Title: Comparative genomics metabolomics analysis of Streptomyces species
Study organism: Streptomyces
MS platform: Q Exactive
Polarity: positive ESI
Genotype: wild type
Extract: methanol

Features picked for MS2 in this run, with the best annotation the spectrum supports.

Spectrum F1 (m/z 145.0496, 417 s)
71.0499 = 28% C4H7O+ (C2H2O3 lost); 81.0341 = 12% C5H5O+ (CH2O2 + H2O lost); 83.0134 = 5% C4H3O2+ (C2H6O2 lost); 83.0498 = 9% C5H7O+ (CH2O3 lost); 84.0450 = 35%; 85.0290 = 14% C4H5O2+ (C2H4O2 lost); 85.0483 = 69%; 99.0445 = 100% C5H7O2+ (CH2O2 lost); 101.0059 = 2%; 117.0748 = 3%; 121.9666 = 2%; 122.0195 = 9%; 127.0392 = 24% C6H7O3+ (H2O lost); 145.0498 = 23% C6H9O4+ (precursor)
Annotation?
Ion formula C6H9O4+; adduct and structure open. Confidence 1.00.

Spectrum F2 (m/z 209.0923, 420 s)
70.0659 = 100% C4H8N+; 84.0450 = 37% C4H6NO+; 125.0712 = 7% C6H9N2O+ (C4H4O2 lost); 153.1024 = 2%; 181.0973 = 57% C9H13N2O2+ (CO lost); 209.0925 = 29% C10H13N2O3+ (precursor)
Annotation?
Ion formula C10H13N2O3+; adduct and structure open. Class: Carboxylic acids and derivatives. Confidence 1.00.
Chance of each structure: 1,7-diazatricyclo[7.3.0.03,7]dodecane-2,6,8-trione, O=C1C2CCC(=O)N2C(=O)C2CCCN12 as [M+H]+, p=0.21; Cyclo(Pro-Glu), O=C(O)CCC1NC(=O)C2CCCN2C1=O as [M+H-H2O]+, p=0.10; PyroGlu-Pro, O=C1CCC(C(=O)N2CCCC2C(=O)O)N1 as [M+H-H2O]+, p=0.06; none of these, p=0.63

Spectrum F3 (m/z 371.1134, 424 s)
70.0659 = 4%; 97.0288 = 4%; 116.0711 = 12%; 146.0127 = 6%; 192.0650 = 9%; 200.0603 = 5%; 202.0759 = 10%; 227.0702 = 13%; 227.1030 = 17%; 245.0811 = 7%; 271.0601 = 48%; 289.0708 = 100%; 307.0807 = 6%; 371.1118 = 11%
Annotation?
Unassigned.

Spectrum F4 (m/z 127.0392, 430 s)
71.0499 = 4% C4H7O+ (C2O2 lost); 81.0341 = 36% C5H5O+ (CH2O2 lost); 81.0704 = 2%; 83.0498 = 1%; 85.0404 = 1%; 85.0515 = 7%; 85.0654 = 4%; 95.0133 = 2%; 99.0268 = 1%; 99.0445 = 4% C5H7O2+ (CO lost); 99.0920 = 1%; 109.0287 = 76% C6H5O2+ (H2O lost); 110.0240 = 2%; 127.0392 = 100% C6H7O3+ (precursor)
Annotation?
Ion formula C6H7O3+; adduct and structure open. Confidence 1.00.

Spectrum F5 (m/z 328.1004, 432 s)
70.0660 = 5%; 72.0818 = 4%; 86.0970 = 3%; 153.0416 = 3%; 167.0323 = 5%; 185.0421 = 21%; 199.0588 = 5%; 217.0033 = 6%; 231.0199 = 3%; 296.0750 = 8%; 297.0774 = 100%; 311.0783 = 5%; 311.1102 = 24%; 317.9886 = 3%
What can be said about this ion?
Not annotated.

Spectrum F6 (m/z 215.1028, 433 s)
72.0815 = 8% C4H10N+; 82.0657 = 8% C5H8N+; 85.0402 = 13% C3H5N2O+; 88.0398 = 2%; 99.0922 = 31% C5H11N2+; 113.0349 = 6% C4H5N2O2+; 127.0868 = 100% C6H11N2O+ (C3H4O3 lost); 141.1022 = 2%; 142.0863 = 2%; 155.0815 = 20% C7H11N2O2+ (C2H4O2 lost); 187.1078 = 2%; 197.0922 = 77% C9H13N2O3+ (H2O lost); 215.1034 = 4% C9H15N2O4+ (precursor)
What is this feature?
C9H15N2O4+; most likely C9H14N2O4 as [M+H]+. No structure assigned. Confidence 0.99.
Chance of each structure for C9H14N2O4 [M+H]+: Cairomycin A, CC(C)C1NC(=O)C(CC(=O)O)NC1=O, p=0.10; none of these, p=0.90

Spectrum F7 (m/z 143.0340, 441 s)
71.0499 = 29% C4H7O+ (C2O3 lost); 73.0291 = 17% C3H5O2+ (C3H2O2 lost); 73.0655 = 8%; 81.0341 = 12% C5H5O+ (CH2O3 lost); 83.0133 = 4%; 83.0498 = 4%; 84.0450 = 37%; 85.0290 = 45% C4H5O2+ (C2H2O2 lost); 85.0483 = 68%; 97.0289 = 3%; 99.0445 = 100% C5H7O2+ (CO2 lost); 110.0128 = 9%; 122.0195 = 15%; 127.0391 = 33%
Which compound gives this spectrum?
Ion formula C6H7O4+; adduct and structure open. Confidence 0.99.

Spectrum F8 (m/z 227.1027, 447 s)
70.0658 = 35% C4H8N+; 72.0815 = 32% C4H10N+; 84.0450 = 3%; 86.0970 = 21% C5H12N+; 113.0349 = 2%; 116.0709 = 39% C5H10NO2+; 118.0752 = 1%; 130.0864 = 100% C6H12NO2+ (C4H3NO2 lost); 183.1140 = 2%
What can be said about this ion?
C10H15N2O4+; most likely C10H14N2O4 as [M+H]+. No structure assigned. Confidence 0.90.

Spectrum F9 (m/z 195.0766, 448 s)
70.0658 = 9% C4H8N+; 125.0711 = 100% C6H9N2O+ (C3H2O2 lost); 135.0443 = 2%; 136.0473 = 1%; 149.0600 = 1%; 153.0660 = 14% C7H9N2O2+ (C2H2O lost); 171.0764 = 3%; 195.0766 = 39% C9H11N2O3+ (precursor)
Annotation?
Ion formula C9H11N2O3+; adduct and structure open. Confidence 1.00.

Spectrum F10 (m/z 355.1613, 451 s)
70.0658 = 27% C4H8N+; 72.0815 = 1%; 84.0450 = 45% C4H6NO+; 116.0709 = 100% C5H10NO2+; 129.0660 = 29% C5H9N2O2+; 167.0817 = 2%; 195.0765 = 5% C9H11N2O3+; 212.1030 = 7% C9H14N3O3+; 223.0715 = 2%; 224.1022 = 2%; 227.1027 = 5% C10H15N2O4+; 240.0979 = 14% C10H14N3O4+; 338.1342 = 2%; 355.1644 = 2% C15H23N4O6+ (precursor)
Annotation?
C15H23N4O6+; most likely C15H22N4O6 as [M+H]+. No structure assigned. Class: Polypeptides. Confidence 1.00.
Chance of each structure for C15H22N4O6 [M+H]+: NC(=O)CCC(NC(=O)C1CCC(=O)N1)C(=O)N1CCCC1C(=O)O (in silico), p=0.22; none of these, p=0.78

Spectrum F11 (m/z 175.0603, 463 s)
72.0815 = 9%; 73.0291 = 8% C3H5O2+; 83.0134 = 22% C4H3O2+ (C3H8O3 lost); 85.0290 = 15% C4H5O2+ (C3H6O3 lost); 87.0447 = 31% C4H7O2+ (C3H4O3 lost); 91.0548 = 10%; 97.0289 = 42% C5H5O2+ (C2H6O3 lost); 101.0238 = 9% C4H5O3+ (C3H6O2 lost); 101.0602 = 11% C5H9O2+ (C2H2O3 lost); 115.0393 = 100% C5H7O3+ (C2H4O2 lost); 125.0236 = 10% C6H5O3+ (CH6O2 lost); 129.0548 = 6% C6H9O3+ (CH2O2 lost); 147.0443 = 6%; 175.0601 = 7% C7H11O5+ (precursor)
What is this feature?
Ion formula C7H11O5+; adduct and structure open. Confidence 1.00.

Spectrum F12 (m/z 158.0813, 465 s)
71.0499 = 18% C4H7O+ (C3H5NO2 lost); 82.0658 = 39% C5H8N+ (C2H4O3 lost); 84.0450 = 21% C4H6NO+ (C3H6O2 lost); 86.0606 = 77% C4H8NO+ (C3H4O2 lost); 86.0970 = 40% C5H12N+ (C2O3 lost); 90.0555 = 100% C3H8NO2+ (C4H4O lost); 100.0761 = 19% C5H10NO+ (C2H2O2 lost); 104.1074 = 15%; 111.0444 = 52% C6H7O2+ (CH5NO lost); 112.0760 = 49% C6H10NO+ (CH2O2 lost); 114.0814 = 32%; 128.0708 = 21% C6H10NO2+ (CH2O lost); 129.0548 = 20% C6H9O3+ (CH3N lost); 142.0863 = 69%
What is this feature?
C7H12NO3+; most likely C7H11NO3 as [M+H]+. No structure assigned. Confidence 0.95.

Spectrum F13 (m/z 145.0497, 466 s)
71.0498 = 14% C4H7O+ (C2H2O3 lost); 73.0655 = 18% C4H9O+ (C2O3 lost); 81.0341 = 6% C5H5O+ (CH2O2 + H2O lost); 84.0450 = 16%; 85.0290 = 48% C4H5O2+ (C2H4O2 lost); 85.0483 = 31%; 97.0289 = 11% C5H5O2+ (CH4O2 lost); 99.0445 = 100% C5H7O2+ (CH2O2 lost); 113.0237 = 8% C5H5O3+ (CH4O lost); 122.0195 = 9%; 127.0391 = 63% C6H7O3+ (H2O lost); 131.0340 = 7% C5H7O4+ (CH2 lost); 131.0535 = 8%; 145.0495 = 26% C6H9O4+ (precursor)
Annotation?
Ion formula C6H9O4+; adduct and structure open. Confidence 1.00.

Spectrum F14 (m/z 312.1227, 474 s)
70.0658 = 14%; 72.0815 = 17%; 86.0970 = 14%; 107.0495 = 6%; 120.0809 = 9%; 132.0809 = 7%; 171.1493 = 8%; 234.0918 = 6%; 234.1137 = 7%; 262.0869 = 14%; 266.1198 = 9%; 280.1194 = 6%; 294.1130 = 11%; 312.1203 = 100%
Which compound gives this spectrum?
Unassigned.

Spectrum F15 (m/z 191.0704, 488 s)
79.0549 = 37% C6H7+; 91.0548 = 59% C7H7+; 95.0497 = 29% C6H7O+ (C5H4O2 lost); 103.0547 = 29% C8H7+ (C3H4O3 lost); 105.0703 = 100% C8H9+ (C3H2O3 lost); 119.0494 = 37% C8H7O+ (C3H4O2 lost); 133.0650 = 95% C9H9O+ (C2H2O2 lost); 135.0442 = 28% C8H7O2+ (C3H4O lost); 147.0442 = 40% C9H7O2+ (C2H4O lost); 151.0756 = 29%; 161.0598 = 51% C10H9O2+ (CH2O lost); 165.0547 = 61% C9H9O3+ (C2H2 lost); 165.1018 = 42%; 175.0753 = 60%
What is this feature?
Ion formula C11H11O3+; adduct and structure open. Confidence 0.99.

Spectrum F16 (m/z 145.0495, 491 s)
71.0499 = 23% C4H7O+ (C2H2O3 lost); 81.0705 = 13%; 84.0450 = 29%; 85.0290 = 100% C4H5O2+ (C2H4O2 lost); 85.0483 = 54%; 91.0547 = 8%; 99.0445 = 80% C5H7O2+ (CH2O2 lost); 109.0651 = 8%; 115.0545 = 18%; 117.0698 = 22%; 121.9664 = 9%; 122.0195 = 12%; 127.0392 = 16% C6H7O3+ (H2O lost); 145.0498 = 19% C6H9O4+ (precursor)
What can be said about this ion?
Ion formula C6H9O4+; adduct and structure open. Confidence 1.00.

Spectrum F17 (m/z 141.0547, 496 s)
72.0814 = 11%; 73.0655 = 7%; 83.0133 = 20% C4H3O2+ (C3H6O lost); 83.0497 = 100% C5H7O+ (C2H2O2 lost); 83.0607 = 13%; 87.0446 = 12% C4H7O2+ (C3H2O lost); 97.0288 = 6% C5H5O2+ (C2H4O lost); 97.0653 = 8% C6H9O+ (CO2 lost); 100.0761 = 8%; 101.0602 = 9%; 101.0794 = 21%; 111.0444 = 26% C6H7O2+ (CH2O lost); 115.0393 = 21% C5H7O3+ (C2H2 lost); 125.0235 = 8% C6H5O3+ (CH4 lost)
What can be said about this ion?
Ion formula C7H9O3+; adduct and structure open. Confidence 0.99.

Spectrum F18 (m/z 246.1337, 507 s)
72.0450 = 9% C3H6NO+; 86.0064 = 2%; 86.0969 = 46% C5H12N+; 101.0237 = 2%; 104.1073 = 4% C5H14NO+; 126.0373 = 2%; 128.1070 = 100% C7H14NO+; 132.0114 = 2%; 146.1175 = 18% C7H16NO2+; 154.0319 = 1%; 172.0425 = 3%; 200.0374 = 4%; 246.1332 = 2% C11H20NO5+ (precursor)
Which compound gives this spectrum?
C11H20NO5+; most likely C11H19NO5 as [M+H]+. No structure assigned. Confidence 0.99.
Chance of each structure for C11H19NO5 [M+H]+: CC(=O)NCCCCCOC(=O)CCC(=O)O (in silico), p=0.18; none of these, p=0.82

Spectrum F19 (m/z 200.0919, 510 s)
82.0657 = 5% C5H8N+; 84.0450 = 21% C4H6NO+; 98.0605 = 8% C5H8NO+; 112.0760 = 53% C6H10NO+ (C3H4O3 lost); 116.0709 = 17% C5H10NO2+ (C4H4O2 lost); 122.0603 = 5% C7H8NO+ (C2H6O3 lost); 126.0915 = 5% C7H12NO+ (C2H2O3 lost); 128.0707 = 18% C6H10NO2+ (C3H4O2 lost); 140.0706 = 100% C7H10NO2+ (C2H4O2 lost); 144.0655 = 12% C6H10NO3+ (C3H4O lost); 154.0859 = 18% C8H12NO2+ (CH2O2 lost); 168.0651 = 7% C8H10NO3+ (CH4O lost); 172.0968 = 9% C8H14NO3+ (CO lost); 200.0918 = 16% C9H14NO4+ (precursor)
Best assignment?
Ion formula C9H14NO4+; adduct and structure open. Class: Carboxylic acids and derivatives. Confidence 1.00.

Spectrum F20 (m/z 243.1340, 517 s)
72.0814 = 13% C4H10N+; 84.0450 = 56% C4H6NO+; 85.0482 = 19%; 86.0489 = 9%; 86.0969 = 100% C5H12N+; 87.1002 = 25%; 118.0653 = 17% C8H8N+; 132.1020 = 34% C6H14NO2+; 133.1055 = 13%; 134.1066 = 19%; 158.0964 = 13%; 159.0917 = 46% C10H11N2+ (CH8O4 lost); 197.1285 = 14% C10H17N2O2+ (CH2O2 lost); 199.1339 = 27%
Best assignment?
Ion formula C11H19N2O4+; adduct and structure open. Confidence 0.99.

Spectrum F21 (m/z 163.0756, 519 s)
79.0548 = 30% C6H7+ (C4H4O2 lost); 91.0547 = 31% C7H7+ (C3H4O2 lost); 103.0546 = 36% C8H7+ (C2H4O2 lost); 105.0703 = 18% C8H9+ (C2H2O2 lost); 107.0495 = 30% C7H7O+ (C3H4O lost); 107.0859 = 28% C8H11+ (C2O2 lost); 117.0701 = 39% C9H9+ (CH2O2 lost); 121.0650 = 24% C8H9O+ (C2H2O lost); 131.0493 = 44% C9H7O+ (CH4O lost); 135.0443 = 35% C8H7O2+ (C2H4 lost); 135.0805 = 52% C9H11O+ (CO lost); 135.0917 = 30%; 145.0648 = 26% C10H9O+ (H2O lost); 163.0753 = 100%
What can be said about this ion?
Ion formula C10H11O2+; adduct and structure open. Confidence 1.00.

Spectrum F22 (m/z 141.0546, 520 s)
71.0498 = 3% C4H7O+ (C3H2O2 lost); 79.0548 = 2% C6H7+ (CH2O3 lost); 81.0341 = 8% C5H5O+ (C2H4O2 lost); 81.0705 = 7%; 84.0450 = 1%; 85.0653 = 2% C5H9O+ (C2O2 lost); 94.0417 = 2%; 95.0496 = 14% C6H7O+ (CH2O2 lost); 95.0860 = 3%; 99.0445 = 3% C5H7O2+ (C2H2O lost); 109.0287 = 7% C6H5O2+ (CH4O lost); 113.0600 = 9% C6H9O2+ (CO lost); 123.0443 = 17% C7H7O2+ (H2O lost); 141.0546 = 100% C7H9O3+ (precursor)
Best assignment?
C7H9O3+; most likely C7H8O3 as [M+H]+. No structure assigned. Confidence 0.97.

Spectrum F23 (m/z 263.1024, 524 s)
119.0494 = 10% C8H7O+; 120.0810 = 4% C8H10N+; 130.0652 = 26% C9H8N+; 132.0445 = 8% C8H6NO+; 137.0598 = 5% C8H9O2+; 157.0761 = 86% C10H9N2+; 158.0600 = 33% C10H8NO+; 160.0757 = 9% C10H10NO+; 175.0867 = 56% C10H11N2O+ (C3H4O3 lost); 203.0817 = 100% C11H11N2O2+ (C2H4O2 lost); 217.0952 = 7%; 221.0923 = 18% C11H13N2O3+ (C2H2O lost); 235.1204 = 7%; 245.0919 = 8% C13H13N2O3+ (H2O lost)
What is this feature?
C13H15N2O4+; most likely C13H14N2O4 as [M+H]+. No structure assigned. Confidence 0.89.

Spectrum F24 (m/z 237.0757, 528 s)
85.0289 = 3%; 91.0547 = 9% C7H7+; 95.0496 = 4% C6H7O+; 106.0417 = 3%; 113.0236 = 7% C5H5O3+; 117.0338 = 2%; 119.0493 = 4% C8H7O+; 121.0650 = 12% C8H9O+; 123.0442 = 5% C7H7O2+; 131.0685 = 3%; 149.0597 = 41% C9H9O2+ (C3H4O3 lost); 177.0546 = 100% C10H9O3+ (C2H4O2 lost); 209.0806 = 3%; 237.0753 = 17% C12H13O5+ (precursor)
Which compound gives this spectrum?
Ion formula C12H13O5+; adduct and structure open. Confidence 1.00.

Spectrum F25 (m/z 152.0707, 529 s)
79.0548 = 10% C6H7+ (C2H3NO2 lost); 82.0656 = 1%; 95.0495 = 1%; 96.0448 = 3%; 106.0654 = 34% C7H8N+ (CH2O2 lost); 109.0525 = 1%; 110.0602 = 2%; 117.0575 = 1%; 133.0522 = 2%; 134.0600 = 100% C8H8NO+ (H2O lost); 152.0705 = 95% C8H10NO2+ (precursor)
Best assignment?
C8H10NO2+; most likely C8H9NO2 as [M+H]+. No structure assigned. Confidence 0.81.

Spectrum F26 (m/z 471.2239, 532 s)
70.0658 = 55% C4H8N+; 84.0449 = 5% C4H6NO+; 86.0969 = 2%; 103.0546 = 2%; 116.0709 = 97% C5H10NO2+; 120.0810 = 100% C8H10N+; 181.0971 = 12% C9H13N2O2+; 209.0921 = 6% C10H13N2O3+; 263.1389 = 35% C14H19N2O3+; 328.1654 = 1%
Annotation?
C24H31N4O6+; most likely C24H30N4O6 as [M+H]+. No structure assigned. Class: Polypeptides. Confidence 0.95.
Chance of each structure: O=C1CCC(C(=O)N2CCCC2C(=O)NC(Cc2ccccc2)C(=O)N2CCCC2C(=O)O)N1 as [M+H]+ (in silico), p=0.07; O=C1CCC(C(=O)N2CCCC2C(=O)N2CCCC2C(=O)NC(Cc2ccccc2)C(=O)O)N1 as [M+H]+ (in silico), p=0.05; NC(CCC(=O)O)C(=O)N1CCCC1C(=O)NC(Cc1ccccc1)C(=O)N1CCCC1C(=O)O as [M+H-H2O]+ (in silico), p=0.03; none of these, p=0.85

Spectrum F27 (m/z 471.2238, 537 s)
70.0658 = 56% C4H8N+; 71.0691 = 10%; 84.0450 = 7% C4H6NO+; 116.0709 = 100% C5H10NO2+; 117.0743 = 24%; 120.0810 = 87% C8H10N+; 121.0844 = 39%; 123.1172 = 6% C9H15+; 181.0971 = 8% C9H13N2O2+; 216.1231 = 12% C10H18NO4+; 258.1700 = 9% C13H24NO4+; 263.1390 = 18% C14H19N2O3+; 264.1424 = 26%; 315.0610 = 7% C15H11N2O6+
Annotation?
C24H31N4O6+; most likely C24H30N4O6 as [M+H]+. No structure assigned. Confidence 0.94.

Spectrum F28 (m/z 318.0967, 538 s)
86.0970 = 11%; 102.0554 = 14% C4H8NO2+; 130.0653 = 20% C9H8N+; 184.0756 = 7% C12H10NO+; 192.1017 = 8%; 211.0635 = 7% C13H9NO2+•; 212.0706 = 11% C13H10NO2+; 230.0813 = 9% C13H12NO3+ (C3H4O3 lost); 257.0681 = 26% C14H11NO4+•; 260.0550 = 8%; 282.0768 = 11% C16H12NO4+ (2 H2O lost); 300.0874 = 38% C16H14NO5+ (H2O lost); 300.1234 = 10%; 318.0978 = 100% C16H16NO6+ (precursor)
Which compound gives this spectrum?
Ion formula C16H16NO6+; adduct and structure open. Confidence 0.91.

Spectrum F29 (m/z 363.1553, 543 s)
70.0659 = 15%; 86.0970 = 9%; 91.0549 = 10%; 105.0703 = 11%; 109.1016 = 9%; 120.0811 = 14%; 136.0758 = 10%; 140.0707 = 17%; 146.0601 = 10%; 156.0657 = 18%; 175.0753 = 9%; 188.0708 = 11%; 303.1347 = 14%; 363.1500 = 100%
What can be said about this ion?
No confident match or formula.

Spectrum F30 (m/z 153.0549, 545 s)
79.0548 = 17% C6H7+ (C2H2O3 lost); 81.0705 = 11% C6H9+ (C2O3 lost); 93.0704 = 28%; 95.0860 = 13%; 97.0652 = 16% C6H9O+ (C2O2 lost); 107.0495 = 49% C7H7O+ (CH2O2 lost); 107.0859 = 34%; 109.1015 = 24%; 111.0444 = 100% C6H7O2+ (C2H2O lost); 111.0806 = 11%; 125.0599 = 43% C7H9O2+ (CO lost); 135.0442 = 14% C8H7O2+ (H2O lost); 135.1168 = 20%; 153.0545 = 33% C8H9O3+ (precursor)
Identity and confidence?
C8H9O3+; most likely C8H8O3 as [M+H]+. No structure assigned. Confidence 0.72.
Chance of each structure for C8H8O3 [M+H]+: Vanillin, COc1cc(C=O)ccc1O, p=0.10; none of these, p=0.90

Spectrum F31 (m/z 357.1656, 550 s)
70.0658 = 39% C4H8N+; 86.0970 = 13% C5H12N+; 100.0398 = 6% C4H6NO2+; 101.0238 = 3%; 116.0709 = 100% C5H10NO2+; 128.0344 = 6% C5H6NO3+; 128.1071 = 3%; 130.0864 = 9% C6H12NO2+; 137.0598 = 7% C8H9O2+; 168.1020 = 8% C9H14NO2+; 196.0969 = 10% C10H14NO3+; 214.1073 = 11% C10H16NO4+; 297.0759 = 4%; 339.0911 = 6%
Identity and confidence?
C16H25N2O7+; most likely C16H24N2O7 as [M+H]+. No structure assigned. Class: Carboxylic acids and derivatives. Confidence 0.97.

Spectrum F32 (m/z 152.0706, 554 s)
79.0548 = 19% C6H7+ (C2H3NO2 lost); 80.0501 = 18% C5H6N+ (C3H4O2 lost); 82.0657 = 3%; 85.0653 = 2%; 95.0496 = 2%; 105.0577 = 4%; 106.0655 = 43% C7H8N+ (CH2O2 lost); 108.0447 = 100% C6H6NO+ (C2H4O lost); 110.0603 = 1%; 123.0680 = 2%; 124.0394 = 2%; 134.0601 = 35% C8H8NO+ (H2O lost); 134.0963 = 6%; 152.0704 = 19% C8H10NO2+ (precursor)
Best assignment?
Ion formula C8H10NO2+; adduct and structure open. Confidence 1.00.
Chance of each structure for C8H11NO3 [M+H-H2O]+: 1-(2-hydroxyethyl)-5-(hydroxymethyl)pyrrole-2-carbaldehyde, O=Cc1ccc(CO)n1CCO, p=0.40; none of these, p=0.60

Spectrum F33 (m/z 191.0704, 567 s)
79.0548 = 38% C6H7+; 91.0547 = 46% C7H7+; 93.0704 = 39% C7H9+ (C4H2O3 lost); 105.0703 = 63% C8H9+ (C3H2O3 lost); 119.0494 = 28% C8H7O+ (C3H4O2 lost); 119.0857 = 33% C9H11+ (C2O3 lost); 133.0650 = 28% C9H9O+ (C2H2O2 lost); 133.1012 = 37%; 147.0441 = 29% C9H7O2+ (C2H4O lost); 147.1168 = 68%; 165.0546 = 27% C9H9O3+ (C2H2 lost); 165.1273 = 32%; 175.0399 = 100% C10H7O3+ (CH4 lost); 175.0752 = 60%
Which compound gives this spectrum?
Ion formula C11H11O3+; adduct and structure open. Confidence 1.00.
